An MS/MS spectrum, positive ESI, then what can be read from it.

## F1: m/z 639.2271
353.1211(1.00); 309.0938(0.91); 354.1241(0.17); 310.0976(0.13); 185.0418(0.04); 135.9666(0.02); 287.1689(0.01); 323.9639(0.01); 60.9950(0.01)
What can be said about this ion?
Unassigned. RT 0.9 min.

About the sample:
Species: Mus musculus
Instrument: Q Exactive
Preparation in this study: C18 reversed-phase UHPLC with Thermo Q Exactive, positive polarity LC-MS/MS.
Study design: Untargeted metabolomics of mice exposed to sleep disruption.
Strain: C57BL/6N
Method: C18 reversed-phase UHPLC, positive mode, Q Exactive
Treatment: sleep disruption (group not specified)
Data set: ONR MouseStudy
